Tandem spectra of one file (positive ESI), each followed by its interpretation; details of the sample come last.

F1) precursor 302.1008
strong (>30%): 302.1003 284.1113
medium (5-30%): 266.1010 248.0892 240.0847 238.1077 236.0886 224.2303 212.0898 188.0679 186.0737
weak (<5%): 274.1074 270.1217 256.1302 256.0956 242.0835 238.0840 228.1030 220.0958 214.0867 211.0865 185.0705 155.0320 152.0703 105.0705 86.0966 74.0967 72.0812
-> No annotation. RT = 2.3 min

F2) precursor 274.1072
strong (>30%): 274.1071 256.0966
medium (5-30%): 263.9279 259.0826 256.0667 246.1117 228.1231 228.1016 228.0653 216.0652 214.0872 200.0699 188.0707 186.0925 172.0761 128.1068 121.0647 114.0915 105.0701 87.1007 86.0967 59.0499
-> The ion is C15H16NO4+. RT = 2.4 min.
Peaks: 59.0499 C3H7O+ | 105.0701 C8H9+ loss of C7H7NO4 | 121.0647 C8H9O+ loss of C7H7NO3 | 172.0761 C11H10NO+ loss of C4H6O3 | 186.0925 C12H12NO+ loss of C3H4O3 | 188.0707 C11H10NO2+ loss of C4H6O2 | 214.0872 C13H12NO2+ loss of C2H4O2 | 216.0652 C12H10NO3+ loss of C3H6O | 228.0653 C13H10NO3+ loss of C2H6O | 228.1016 C14H14NO2+ loss of CH2O2 | 256.0966 C15H14NO3+ loss of H2O | 274.1071 C15H16NO4+ precursor
Ranked candidates for C15H15NO4 [M+H]+: CC(=O)CCc1c(C)nc2ccc(C(=O)O)cc2c1O, p=11% | none of these, p=89%

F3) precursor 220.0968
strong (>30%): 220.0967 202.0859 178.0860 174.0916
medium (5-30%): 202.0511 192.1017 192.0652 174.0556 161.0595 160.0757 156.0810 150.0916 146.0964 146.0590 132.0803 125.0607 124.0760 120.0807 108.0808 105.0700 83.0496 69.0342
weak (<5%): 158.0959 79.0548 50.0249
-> The ion is C12H14NO3+. RT = 2.3 min.
Peaks: 69.0342 C4H5O+ loss of C8H9NO2 | 79.0548 C6H7+ loss of C6H7NO3 | 83.0496 C5H7O+ loss of C7H7NO2 | 105.0700 C8H9+ loss of C4H5NO3 | 108.0808 C7H10N+ loss of C5H4O3 | 120.0807 C8H10N+ loss of C4H4O3 | 124.0760 C7H10NO+ loss of C5H4O2 | 125.0607 C7H9O2+ loss of C5H5NO | 132.0803 C9H10N+ loss of C3H4O3 | 146.0964 C10H12N+ loss of C2H2O3 | 150.0916 C9H12NO+ loss of C3H2O2 | 156.0810 C11H10N+ loss of CH2O2 + H2O | 158.0959 C11H12N+ loss of CH2O3 | 160.0757 C10H10NO+ loss of C2H4O2 | 161.0595 C10H9O2+ loss of C2H5NO | 174.0556 C10H8NO2+ loss of C2H6O | 174.0916 C11H12NO+ loss of CH2O2 | 178.0860 C10H12NO2+ loss of C2H2O | 192.0652 C10H10NO3+ loss of C2H4 | 192.1017 C11H14NO2+ loss of CO | 202.0859 C12H12NO2+ loss of H2O | 220.0967 C12H14NO3+ precursor

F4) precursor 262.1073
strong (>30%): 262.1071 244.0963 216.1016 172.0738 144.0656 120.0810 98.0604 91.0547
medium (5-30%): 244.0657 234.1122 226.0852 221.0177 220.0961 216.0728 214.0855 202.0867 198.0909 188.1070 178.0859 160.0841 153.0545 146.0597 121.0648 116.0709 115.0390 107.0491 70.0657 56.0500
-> The ion is C14H16NO4+. RT = 2.4 min.
Peaks: 56.0500 C3H6N+ | 70.0657 C4H8N+ loss of C10H8O4 | 91.0547 C7H7+ loss of C7H9NO4 | 98.0604 C5H8NO+ loss of C9H8O3 | 107.0491 C7H7O+ loss of C7H9NO3 | 115.0390 C5H7O3+ loss of C9H9NO | 116.0709 C5H10NO2+ loss of C9H6O2 | 120.0810 C8H10N+ loss of C6H6O4 | 121.0648 C8H9O+ loss of C6H7NO3 | 144.0656 C6H10NO3+ loss of C8H6O | 146.0597 C9H8NO+ loss of C5H8O3 | 153.0545 C8H9O3+ loss of C6H7NO | 178.0859 C10H12NO2+ loss of C4H4O2 | 188.1070 C12H14NO+ loss of C2H2O3 | 198.0909 C13H12NO+ loss of CH2O2 + H2O | 202.0867 C12H12NO2+ loss of C2H4O2 | 216.1016 C13H14NO2+ loss of CH2O2 | 234.1122 C13H16NO3+ loss of CO | 262.1071 C14H16NO4+ precursor

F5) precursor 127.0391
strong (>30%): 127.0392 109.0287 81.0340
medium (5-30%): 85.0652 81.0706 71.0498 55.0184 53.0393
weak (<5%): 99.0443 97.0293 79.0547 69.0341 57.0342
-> The ion is C6H7O3+. Class: Organooxygen compounds. RT = 2.5 min.
Peaks: 53.0393 C4H5+ loss of C2H2O3 | 55.0184 C3H3O+ loss of C3H4O2 | 71.0498 C4H7O+ loss of C2O2 | 81.0340 C5H5O+ loss of CH2O2 | 99.0443 C5H7O2+ loss of CO | 109.0287 C6H5O2+ loss of H2O | 127.0392 C6H7O3+ precursor

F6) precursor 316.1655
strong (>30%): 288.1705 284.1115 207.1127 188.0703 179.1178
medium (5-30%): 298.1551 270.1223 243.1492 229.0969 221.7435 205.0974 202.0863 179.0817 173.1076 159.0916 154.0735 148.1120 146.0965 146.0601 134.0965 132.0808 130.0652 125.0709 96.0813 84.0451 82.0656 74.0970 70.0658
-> Likely formula C17H21N3O3 ([M+H]+, ion C17H22N3O3+). RT = 2.3 min.
Peaks: 70.0658 C4H8N+ | 74.0970 C4H12N+ | 82.0656 C5H8N+ | 84.0451 C4H6NO+ | 96.0813 C6H10N+ | 125.0709 C6H9N2O+ loss of C11H13NO2 | 130.0652 C9H8N+ loss of C8H14N2O3 | 132.0808 C9H10N+ loss of C8H12N2O3 | 134.0965 C9H12N+ loss of C8H10N2O3 | 146.0601 C9H8NO+ loss of C8H14N2O2 | 146.0965 C10H12N+ loss of C7H10N2O3 | 148.1120 C10H14N+ loss of C7H8N2O3 | 159.0916 C10H11N2+ loss of C7H11NO3 | 173.1076 C11H13N2+ loss of C6H9NO3 | 179.0817 C9H11N2O2+ loss of C8H11NO | 179.1178 C10H15N2O+ loss of C7H7NO2 | 188.0703 C11H10NO2+ loss of C6H12N2O | 202.0863 C12H12NO2+ loss of C5H10N2O | 205.0974 C11H13N2O2+ loss of C6H9NO | 207.1127 C11H15N2O2+ loss of C6H7NO | 229.0969 C13H13N2O2+ loss of C4H9NO | 243.1492 C15H19N2O+ loss of C2H3NO2 | 288.1705 C16H22N3O2+ loss of CO | 298.1551 C17H20N3O2+ loss of H2O

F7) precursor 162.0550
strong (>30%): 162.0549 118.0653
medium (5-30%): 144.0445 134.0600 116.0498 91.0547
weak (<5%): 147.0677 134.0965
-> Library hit: Indole-3-carboxylic acid; C9H7NO2; [M+H]+; O=C(O)c1c[nH]c2ccccc12. Compound class: Organoheterocyclic compounds > Indoles and derivatives. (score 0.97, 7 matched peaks). RT = 2.5 min.
Peaks: 91.0547 C7H7+ loss of C2HNO2 | 116.0498 C8H6N+ loss of CH2O2 | 118.0653 C8H8N+ loss of CO2 | 134.0600 C8H8NO+ loss of CO | 144.0445 C9H6NO+ loss of H2O | 162.0549 C9H8NO2+ precursor

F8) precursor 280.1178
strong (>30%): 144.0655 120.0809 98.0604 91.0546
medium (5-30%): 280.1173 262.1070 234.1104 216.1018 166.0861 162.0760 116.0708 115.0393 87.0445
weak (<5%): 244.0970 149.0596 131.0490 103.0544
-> Likely formula C14H17NO5 ([M+H]+, ion C14H18NO5+). Class: Carboxylic acids and derivatives. RT = 2.3 min.
Peaks: 87.0445 C4H7O2+ loss of C10H11NO3 | 91.0546 C7H7+ loss of C7H11NO5 | 98.0604 C5H8NO+ loss of C9H10O4 | 115.0393 C5H7O3+ loss of C9H11NO2 | 116.0708 C5H10NO2+ loss of C9H8O3 | 120.0809 C8H10N+ loss of C6H8O5 | 144.0655 C6H10NO3+ loss of C8H8O2 | 162.0760 C6H12NO4+ loss of C8H6O | 166.0861 C9H12NO2+ loss of C5H6O3 | 216.1018 C13H14NO2+ loss of CH2O2 + H2O | 280.1173 C14H18NO5+ precursor
Ranked candidates for C14H17NO5 [M+H]+: 2-[(2-phenylacetyl)amino]hexanedioic acid, O=C(O)CCCC(NC(=O)Cc1ccccc1)C(=O)O, p=17% | 5-[[(1S)-1-carboxy-2-phenylethyl]amino]-5-oxopentanoic acid, O=C(O)CCCC(=O)NC(Cc1ccccc1)C(=O)O, p=3% | none of these, p=80%

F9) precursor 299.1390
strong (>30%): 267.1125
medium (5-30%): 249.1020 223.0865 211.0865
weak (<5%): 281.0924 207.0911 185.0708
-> Likely formula C17H18N2O3 ([M+H]+, ion C17H19N2O3+). Class: Harmala alkaloids. RT = 2.4 min.
Peaks: 185.0708 C11H9N2O+ loss of C6H10O2 | 211.0865 C13H11N2O+ loss of C4H8O2 | 223.0865 C14H11N2O+ loss of C3H8O2 | 249.1020 C16H13N2O+ loss of CH6O2 | 267.1125 C16H15N2O2+ loss of CH4O

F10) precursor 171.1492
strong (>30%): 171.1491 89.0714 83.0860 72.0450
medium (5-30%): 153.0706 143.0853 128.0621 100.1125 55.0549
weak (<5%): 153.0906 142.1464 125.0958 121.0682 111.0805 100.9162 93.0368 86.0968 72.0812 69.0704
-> Likely formula C9H18N2O ([M+H]+, ion C9H19N2O+). RT = 2.5 min.
Peaks: 55.0549 C4H7+ loss of C5H12N2O | 72.0450 C3H6NO+ loss of C6H13N | 83.0860 C6H11+ loss of C3H8N2O | 89.0714 C3H9N2O+ loss of C6H10 | 100.1125 C6H14N+ loss of C3H5NO | 125.0958 C8H13O+ loss of CH6N2 | 171.1491 C9H19N2O+ precursor
Ranked candidates for C9H18N2O [M+H]+: 3-Cyclohexyl-1,1-dimethylurea, CN(C)C(=O)NC1CCCCC1, p=49% | none of these, p=51%

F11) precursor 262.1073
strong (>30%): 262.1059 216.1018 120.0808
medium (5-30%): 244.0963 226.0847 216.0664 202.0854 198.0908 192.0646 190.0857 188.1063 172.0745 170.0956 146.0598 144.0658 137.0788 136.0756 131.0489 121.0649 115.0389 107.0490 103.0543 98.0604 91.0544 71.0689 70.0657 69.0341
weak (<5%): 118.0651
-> The ion is C14H16NO4+. RT = 2.3 min.
Peaks: 69.0341 C4H5O+ loss of C10H11NO3 | 70.0657 C4H8N+ loss of C10H8O4 | 91.0544 C7H7+ loss of C7H9NO4 | 98.0604 C5H8NO+ loss of C9H8O3 | 103.0543 C8H7+ loss of C6H9NO4 | 107.0490 C7H7O+ loss of C7H9NO3 | 115.0389 C5H7O3+ loss of C9H9NO | 118.0651 C8H8N+ loss of C6H8O4 | 120.0808 C8H10N+ loss of C6H6O4 | 121.0649 C8H9O+ loss of C6H7NO3 | 131.0489 C9H7O+ loss of C5H9NO3 | 136.0756 C8H10NO+ loss of C6H6O3 | 144.0658 C6H10NO3+ loss of C8H6O | 146.0598 C9H8NO+ loss of C5H8O3 | 216.0664 C12H10NO3+ loss of C2H6O | 216.1018 C13H14NO2+ loss of CH2O2 | 262.1059 C14H16NO4+ precursor

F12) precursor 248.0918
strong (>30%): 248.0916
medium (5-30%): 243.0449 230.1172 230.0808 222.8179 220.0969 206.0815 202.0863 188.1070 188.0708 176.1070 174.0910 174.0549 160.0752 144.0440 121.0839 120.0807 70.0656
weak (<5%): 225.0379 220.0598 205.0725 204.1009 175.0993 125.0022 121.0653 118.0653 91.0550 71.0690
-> The ion is C13H14NO4+. RT = 2.3 min.
Peaks: 70.0656 C4H8N+ loss of C9H6O4 | 91.0550 C7H7+ loss of C6H7NO4 | 118.0653 C8H8N+ loss of C5H6O4 | 120.0807 C8H10N+ loss of C5H4O4 | 121.0653 C8H9O+ loss of C5H5NO3 | 144.0440 C9H6NO+ loss of C4H8O3 | 160.0752 C10H10NO+ loss of C3H4O3 | 174.0549 C10H8NO2+ loss of C3H6O2 | 174.0910 C11H12NO+ loss of C2H2O3 | 175.0993 C11H13NO+• | 176.1070 C11H14NO+ loss of C2O3 | 188.0708 C11H10NO2+ loss of C2H4O2 | 202.0863 C12H12NO2+ loss of CH2O2 | 206.0815 C11H12NO3+ loss of C2H2O | 220.0969 C12H14NO3+ loss of CO | 230.0808 C13H12NO3+ loss of H2O | 248.0916 C13H14NO4+ precursor

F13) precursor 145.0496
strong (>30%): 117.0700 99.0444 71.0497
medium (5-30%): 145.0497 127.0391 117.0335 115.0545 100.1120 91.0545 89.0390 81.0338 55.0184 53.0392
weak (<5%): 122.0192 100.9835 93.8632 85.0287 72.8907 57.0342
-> The ion is C6H9O4+. Possibly formed in the source. RT = 2.3 min.
Peaks: 53.0392 C4H5+ loss of C2H4O4 | 55.0184 C3H3O+ loss of C3H6O3 | 57.0342 C3H5O+ loss of C3H4O3 | 71.0497 C4H7O+ loss of C2H2O3 | 81.0338 C5H5O+ loss of CH2O2 + H2O | 99.0444 C5H7O2+ loss of CH2O2 | 127.0391 C6H7O3+ loss of H2O | 145.0497 C6H9O4+ precursor

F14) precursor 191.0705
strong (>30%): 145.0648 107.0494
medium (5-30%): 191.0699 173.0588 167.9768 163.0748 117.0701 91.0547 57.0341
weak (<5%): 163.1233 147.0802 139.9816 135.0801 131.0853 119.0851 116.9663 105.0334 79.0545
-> The ion is C11H11O3+. RT = 2.3 min.
Peaks: 57.0341 C3H5O+ loss of C8H6O2 | 91.0547 C7H7+ loss of C4H4O3 | 107.0494 C7H7O+ loss of C4H4O2 | 117.0701 C9H9+ loss of C2H2O3 | 145.0648 C10H9O+ loss of CH2O2 | 163.0748 C10H11O2+ loss of CO | 191.0699 C11H11O3+ precursor
Ranked candidates for C11H12O4 [M+H-H2O]+: Benzylsuccinic acid, O=C(O)CC(Cc1ccccc1)C(=O)O, p=30% | none of these, p=70%

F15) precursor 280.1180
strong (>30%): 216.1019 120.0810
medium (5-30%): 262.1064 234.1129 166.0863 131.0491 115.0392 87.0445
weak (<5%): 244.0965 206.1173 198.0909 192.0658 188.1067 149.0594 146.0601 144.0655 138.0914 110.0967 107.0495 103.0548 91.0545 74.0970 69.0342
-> Likely formula C14H17NO5 ([M+H]+, ion C14H18NO5+). Class: Carboxylic acids and derivatives. RT = 2.5 min.
Peaks: 74.0970 C4H12N+ | 87.0445 C4H7O2+ loss of C10H11NO3 | 91.0545 C7H7+ loss of C7H11NO5 | 103.0548 C8H7+ loss of C6H11NO5 | 115.0392 C5H7O3+ loss of C9H11NO2 | 120.0810 C8H10N+ loss of C6H8O5 | 131.0491 C9H7O+ loss of C5H11NO4 | 138.0914 C8H12NO+ loss of C6H6O4 | 146.0601 C9H8NO+ loss of C5H10O4 | 166.0863 C9H12NO2+ loss of C5H6O3 | 216.1019 C13H14NO2+ loss of CH2O2 + H2O | 234.1129 C13H16NO3+ loss of CH2O2
Ranked candidates for C14H17NO5 [M+H]+: 5-[[(1S)-1-carboxy-2-phenylethyl]amino]-5-oxopentanoic acid, O=C(O)CCCC(=O)NC(Cc1ccccc1)C(=O)O, p=14% | CC(CC(=O)NC(Cc1ccccc1)C(=O)O)C(=O)O (in silico), p=4% | CC(CC(=O)O)C(=O)NC(Cc1ccccc1)C(=O)O (in silico), p=4% | none of these, p=78%

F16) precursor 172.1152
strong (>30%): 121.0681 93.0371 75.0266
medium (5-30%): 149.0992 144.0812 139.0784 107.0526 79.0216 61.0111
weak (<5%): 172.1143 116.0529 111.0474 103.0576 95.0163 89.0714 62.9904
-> Not annotated. RT = 2.5 min

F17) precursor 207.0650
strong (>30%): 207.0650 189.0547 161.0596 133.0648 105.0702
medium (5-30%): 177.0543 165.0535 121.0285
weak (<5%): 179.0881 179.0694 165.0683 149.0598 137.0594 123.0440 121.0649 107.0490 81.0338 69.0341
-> Likely formula C11H10O4 ([M+H]+, ion C11H11O4+). RT = 2.3 min.
Peaks: 105.0702 C8H9+ loss of C3H2O4 | 121.0285 C7H5O2+ loss of C4H6O2 | 133.0648 C9H9O+ loss of C2H2O3 | 161.0596 C10H9O2+ loss of CH2O2 | 177.0543 C10H9O3+ loss of CH2O | 189.0547 C11H9O3+ loss of H2O | 207.0650 C11H11O4+ precursor

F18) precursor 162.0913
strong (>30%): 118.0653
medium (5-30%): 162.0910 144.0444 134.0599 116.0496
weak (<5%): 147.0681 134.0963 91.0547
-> The ion is C10H12NO+. RT = 2.5 min.
Peaks: 91.0547 C7H7+ loss of C3H5NO | 116.0496 C8H6N+ loss of C2H6O | 118.0653 C8H8N+ loss of C2H4O | 134.0599 C8H8NO+ loss of C2H4 | 134.0963 C9H12N+ loss of CO | 162.0910 C10H12NO+ precursor

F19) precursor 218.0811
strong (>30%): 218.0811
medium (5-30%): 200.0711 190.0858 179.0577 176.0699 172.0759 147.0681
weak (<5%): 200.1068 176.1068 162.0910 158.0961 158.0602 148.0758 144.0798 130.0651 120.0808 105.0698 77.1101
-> The ion is C12H12NO3+. RT = 2.4 min.
Peaks: 105.0698 C8H9+ loss of C4H3NO3 | 120.0808 C8H10N+ loss of C4H2O3 | 130.0651 C9H8N+ loss of C3H4O3 | 147.0681 C9H9NO+• | 148.0758 C9H10NO+ loss of C3H2O2 | 158.0602 C10H8NO+ loss of C2H4O2 | 162.0910 C10H12NO+ loss of C2O2 | 172.0759 C11H10NO+ loss of CH2O2 | 179.0577 C9H9NO3+• | 190.0858 C11H12NO2+ loss of CO | 200.0711 C12H10NO2+ loss of H2O | 218.0811 C12H12NO3+ precursor
Ranked candidates for C12H11NO3 [M+H]+: 1-(2-oxo-3,4-dihydro-1H-quinolin-6-yl)propane-1,2-dione, CC(=O)C(=O)c1ccc2c(c1)CCC(=O)N2, p=34% | 1-(1-methyl-2-oxo-3H-indol-5-yl)propane-1,2-dione, CC(=O)C(=O)c1ccc2c(c1)CC(=O)N2C, p=26% | none of these, p=40%

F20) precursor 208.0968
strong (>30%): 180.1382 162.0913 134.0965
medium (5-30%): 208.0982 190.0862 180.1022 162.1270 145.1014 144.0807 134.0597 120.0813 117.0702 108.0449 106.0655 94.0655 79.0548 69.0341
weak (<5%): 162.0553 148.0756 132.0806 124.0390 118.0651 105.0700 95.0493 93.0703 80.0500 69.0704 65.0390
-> The ion is C11H14NO3+. RT = 2.5 min.
Peaks: 69.0341 C4H5O+ loss of C7H9NO2 | 79.0548 C6H7+ loss of C5H7NO3 | 93.0703 C7H9+ loss of C4H5NO3 | 94.0655 C6H8N+ loss of C5H6O3 | 106.0655 C7H8N+ loss of C4H6O3 | 108.0449 C6H6NO+ loss of C5H8O2 | 117.0702 C9H9+ loss of C2H5NO3 | 120.0813 C8H10N+ loss of C3H4O3 | 124.0390 C6H6NO2+ loss of C5H8O | 134.0597 C8H8NO+ loss of C3H6O2 | 134.0965 C9H12N+ loss of C2H2O3 | 144.0807 C10H10N+ loss of CH2O2 + H2O | 148.0756 C9H10NO+ loss of C2H4O2 | 162.0913 C10H12NO+ loss of CH2O2 | 180.1022 C10H14NO2+ loss of CO | 190.0862 C11H12NO2+ loss of H2O | 208.0982 C11H14NO3+ precursor

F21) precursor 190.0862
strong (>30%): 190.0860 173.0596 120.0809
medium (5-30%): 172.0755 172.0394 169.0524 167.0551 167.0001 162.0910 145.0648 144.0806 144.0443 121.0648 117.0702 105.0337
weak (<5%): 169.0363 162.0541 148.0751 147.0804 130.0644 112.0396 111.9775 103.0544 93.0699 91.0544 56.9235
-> The ion is C11H12NO2+. RT = 2.3 min.
Peaks: 91.0544 C7H7+ loss of C4H5NO2 | 93.0699 C7H9+ loss of C4H3NO2 | 103.0544 C8H7+ loss of C3H5NO2 | 105.0337 C7H5O+ loss of C4H7NO | 112.0396 C5H6NO2+ loss of C6H6 | 117.0702 C9H9+ loss of C2H3NO2 | 120.0809 C8H10N+ loss of C3H2O2 | 121.0648 C8H9O+ loss of C3H3NO | 144.0443 C9H6NO+ loss of C2H6O | 144.0806 C10H10N+ loss of CH2O2 | 145.0648 C10H9O+ loss of CH3NO | 147.0804 C10H11O+ loss of HNCO | 162.0910 C10H12NO+ loss of CO | 172.0755 C11H10NO+ loss of H2O | 173.0596 C11H9O2+ loss of NH3 | 190.0860 C11H12NO2+ precursor

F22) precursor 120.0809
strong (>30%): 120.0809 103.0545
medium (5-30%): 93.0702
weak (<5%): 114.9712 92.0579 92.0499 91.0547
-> The ion is C8H10N+. Class: Organonitrogen compounds. Possibly formed in the source. RT = 2.3 min.
Peaks: 91.0547 C7H7+ loss of CH3N | 93.0702 C7H9+ loss of HCN | 103.0545 C8H7+ loss of NH3 | 120.0809 C8H10N+ precursor

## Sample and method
The study covers: Botrytis cinerea, Bacillus subtilis
Mass spectrometer: Q Exactive HF
Study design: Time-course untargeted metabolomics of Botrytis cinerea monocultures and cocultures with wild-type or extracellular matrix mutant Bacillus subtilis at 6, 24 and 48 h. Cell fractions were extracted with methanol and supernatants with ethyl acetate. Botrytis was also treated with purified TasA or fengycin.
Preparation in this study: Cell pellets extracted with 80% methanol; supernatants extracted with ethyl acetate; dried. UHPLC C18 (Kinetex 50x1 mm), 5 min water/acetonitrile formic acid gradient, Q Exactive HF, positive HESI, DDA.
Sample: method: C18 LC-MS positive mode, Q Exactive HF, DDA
Study: Botrytis-Bacillus - Interaction
MassIVE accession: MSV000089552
